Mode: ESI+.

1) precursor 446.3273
strong (>30%): 136.0763 [C8H10NO+] 165.0550 [C9H9O3+] 182.0819 [C9H12NO3+]
medium (5-30%): 119.0496 [C8H7O+] 123.0445 [C7H7O2+] 137.0796 147.0445 [C9H7O2+] 165.0914 [C10H13O2+] 166.0583 183.0852
weak (<5%): 57.0704 67.0546 69.0703 81.0701 [C6H9+] 83.0858 95.0857 [C7H11+] 121.1016 134.9823 149.0964 151.0758 166.0946 313.2740
ID: Composition C27H44NO4+; not identified further. tR 5.5 min.

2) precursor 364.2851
strong (>30%): 70.0655 [C4H8N+] 81.0701 [C6H9+] 89.0599 126.1283 [C8H16N+] 151.0969 364.2851 [C22H38NO3+ (precursor)]
medium (5-30%): 57.0704 [C4H9+] 58.0293 [C2H4NO+] 67.0547 [C5H7+] 69.0703 [C5H9+] 71.0859 [C5H11+] 85.1014 [C6H13+] 91.0544 [C7H7+] 93.0701 [C7H9+] 94.0653 [C6H8N+] 95.0857 [C7H11+] 96.0809 [C6H10N+] 109.1015 [C8H13+] 133.0865 166.1594 [C11H20N+] 184.1340 [C10H18NO2+] 346.2747 [C22H36NO2+]
ID: Composition C22H38NO3+; not identified further. tR 5.7 min.

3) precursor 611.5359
strong (>30%): 70.0655 [C4H8N+] 115.0870 [C5H11N2O+]
medium (5-30%): 116.0710 [C5H10NO2+] 116.0903 351.3010 [C21H39N2O2+] 365.3166 [C22H41N2O2+] 369.3117 [C21H41N2O3+] 611.5371 [C36H71N2O5+ (precursor)]
weak (<5%): 57.0704 60.0449 69.0703 71.0859 81.0701 83.0857 95.0857 97.1014 133.0975 [C5H13N2O2+] 185.0969 333.2901 [C21H37N2O+] 352.2851 [C21H38NO3+] 352.3049 383.3277 [C22H43N2O3+]
ID: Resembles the [M+H]+ spectrum of a known compound (CCCCCCCCCCCCCCC(=O)OC(CCCCCCC)CCCCCCC(=O)NC(CCCN)C(=O)O, m/z 597.5201); the precursor differs by +CH2. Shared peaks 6, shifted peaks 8. Formula C36H70N2O5, [M+H]+. Treat the relationship as a lead only. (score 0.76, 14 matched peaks). tR 5.6 min.

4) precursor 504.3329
strong (>30%): 197.0818 [C10H13O4+]
medium (5-30%): 57.0704 [C4H9+] 67.0547 [C5H7+] 69.0702 [C5H9+] 71.0860 [C5H11+] 81.0702 [C6H9+] 83.0858 [C6H11+] 93.0700 [C7H9+] 95.0857 [C7H11+] 104.1073 107.0858 [C8H11+] 109.1016 [C8H13+] 121.1017 [C9H13+] 123.1173 [C9H15+] 133.1018 [C10H13+] 135.1175 [C10H15+] 146.0639 147.1172 [C11H15+] 165.0915 [C10H13O2+] 169.0866 [C9H13O3+] 198.0851 237.1127 [C13H17O4+]
ID: Composition C29H46NO6+; not identified further. tR 5.6 min.

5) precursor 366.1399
strong (>30%): 126.0555 [C6H8NO2+] 138.0556 [C7H8NO2+] 144.0661 [C6H10NO3+] 186.0769 [C8H12NO4+] 204.0874 [C8H14NO5+]
medium (5-30%): 60.0449 [C2H6NO+] 61.0289 [C2H5O2+] 81.0702 [C6H9+] 83.0858 [C6H11+] 84.0446 [C4H6NO+] 85.0287 [C4H5O2+] 91.0392 [C3H7O3+] 95.0857 [C7H11+] 96.0445 [C5H6NO+] 97.0287 [C5H5O2+] 98.0603 [C5H8NO+] 101.0712 109.1014 [C8H13+] 127.0396 [C6H7O3+] 168.0659 [C8H10NO3+] 187.0804 263.2010
ID: Composition C14H24NO10+; not identified further. tR 5.6 min.

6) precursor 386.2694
strong (>30%): 67.0547 [C5H7+] 79.0545 [C6H7+] 81.0701 [C6H9+] 84.0811 [C5H10N+] 91.0544 [C7H7+] 93.0701 [C7H9+] 94.0653 [C6H8N+] 95.0857 [C7H11+] 105.0702 [C8H9+] 107.0859 [C8H11+] 165.0914 [C10H13O2+] 386.2697 [C24H36NO3+ (precursor)]
medium (5-30%): 82.0654 [C5H8N+] 85.0287 [C4H5O2+] 104.0531 109.1016 [C8H13+] 117.0703 [C9H9+] 119.0859 [C9H11+] 131.0861 [C10H11+] 143.0860 [C11H11+] 150.0587 265.2725
ID: Best ion formula, uncertain: C24H36NO3+. tR 5.6 min.

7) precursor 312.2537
strong (>30%): 70.0655 [C4H8N+] 81.0702 [C6H9+] 95.0857 [C7H11+] 140.1440 [C9H18N+] 198.1498 [C11H20NO2+] 252.2325 [C16H30NO+] 312.2538 [C18H34NO3+ (precursor)]
medium (5-30%): 57.0704 [C4H9+] 58.0293 [C2H4NO+] 62.0606 [C2H8NO+] 67.0547 [C5H7+] 69.0703 [C5H9+] 71.0859 [C5H11+] 83.0858 [C6H11+] 84.0446 [C4H6NO+] 109.1015 [C8H13+] 123.1172 [C9H15+] 141.1472 168.1751 [C11H22N+] 170.1180 [C9H16NO2+] 180.1388 [C11H18NO+] 199.1533
ID: Best ion formula, uncertain: C18H34NO3+. tR 5.6 min.

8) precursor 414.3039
strong (>30%): 85.0286 [C4H5O2+] 104.0531 [C4H10NS+] 133.0324 [C5H9O2S+] 150.0588 [C5H12NO2S+]
medium (5-30%): 56.0501 [C3H6N+] 61.0111 [C2H5S+] 81.0701 [C6H9+] 366.3008 [C22H40NO3+]
weak (<5%): 60.0813 69.0703 [C5H9+] 83.0858 [C6H11+] 95.0857 [C7H11+] 97.1014 [C7H13+] 102.0552 [C4H8NO2+] 105.0564 109.1016 [C8H13+] 121.1016 [C9H13+] 149.0966 151.0623 152.0545 189.1279 367.3038
ID: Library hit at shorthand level: FA 18:1 amide of methionine | C23H43NO3S | [M+H]+. The chain is known only by its carbons and double bonds. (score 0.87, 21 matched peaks). tR 5.7 min.

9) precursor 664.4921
strong (>30%): 57.0704 [C4H9+] 69.0703 [C5H9+] 71.0859 [C5H11+] 81.0701 [C6H9+] 95.0857 [C7H11+] 109.1015 [C8H13+] 184.0740 [C5H15NO4P+] 523.4742 [C33H63O4+] 524.4775
medium (5-30%): 55.0548 [C4H7+] 59.0496 [C3H7O+] 67.0546 [C5H7+] 83.0858 [C6H11+] 85.1014 [C6H13+] 86.0966 [C5H12N+] 97.1014 [C7H13+] 111.1172 [C8H15+] 123.1172 [C9H15+] 137.1330 [C10H17+] 268.2638 [C17H34NO+] 299.2581 [C18H35O3+] 315.1957 [C20H27O3+]
ID: Composition C35H71NO8P+; not identified further. tR 5.5 min.

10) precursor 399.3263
strong (>30%): 85.0286 [C4H5O2+] 399.3265 [C27H43O2+ (precursor)]
medium (5-30%): 60.0813 69.0703 [C5H9+] 81.0702 [C6H9+] 95.0857 [C7H11+] 107.0858 [C8H11+] 109.1016 [C8H13+] 121.1016 [C9H13+] 135.1174 [C10H15+] 149.1329 [C11H17+] 161.0964 [C11H13O+] 163.1485 [C12H19+] 175.1124 [C12H15O+] 263.2373 [C18H31O+] 381.3159 [C27H41O+]
weak (<5%): 57.0704 [C4H9+] 83.0858 [C6H11+] 97.0651 [C6H9O+] 99.0807 [C6H11O+] 149.0965 [C10H13O+] 341.2688
ID: Composition C27H43O2+; not identified further. Class: Steroids and steroid derivatives. tR 5.7 min.

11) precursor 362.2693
strong (>30%): 81.0702 [C6H9+] 94.0653 [C6H8N+] 126.1283 [C8H16N+] 362.2697 [C22H36NO3+ (precursor)]
medium (5-30%): 58.0293 [C2H4NO+] 67.0547 [C5H7+] 69.0703 [C5H9+] 70.0655 [C4H8N+] 79.0545 [C6H7+] 82.0654 [C5H8N+] 91.0544 [C7H7+] 93.0701 [C7H9+] 95.0857 [C7H11+] 96.0810 [C6H10N+] 105.0702 [C8H9+] 107.0858 [C8H11+] 119.0860 [C9H11+] 131.0862 [C10H11+] 142.0868 [C7H12NO2+] 166.1595 [C11H20N+] 182.1184 [C10H16NO2+] 344.2590 [C22H34NO2+]
ID: Composition C22H36NO3+; not identified further. tR 5.6 min.

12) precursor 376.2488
strong (>30%): 81.0702 [C6H9+] 93.0701 [C7H9+] 95.0858 [C7H11+] 107.0859 [C8H11+] 110.0604 [C6H8NO+] 376.2489 [C22H34NO4+ (precursor)]
medium (5-30%): 67.0547 [C5H7+] 69.0703 [C5H9+] 79.0545 [C6H7+] 89.0599 91.0544 [C7H7+] 94.0653 [C6H8N+] 105.0702 [C8H9+] 109.0527 [C6H7NO+•] 109.1016 [C8H13+] 119.0860 [C9H11+] 120.0813 [C8H10N+] 121.1017 [C9H13+] 131.0862 [C10H11+] 133.1018 [C10H13+] 180.1388 [C11H18NO+] 335.1675
ID: Composition C22H34NO4+; not identified further. tR 5.6 min.

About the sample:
Source: Mus musculus
MS platform: Q-Exactive
Preparation in this study: Fecal pellets extracted in 50:50 methanol-water, dried, resuspended; Vanquish UPLC with C18 Kinetex column, Q Exactive, water/acetonitrile with 0.1% formic acid.
Material: feces
Data set: assorted dataset
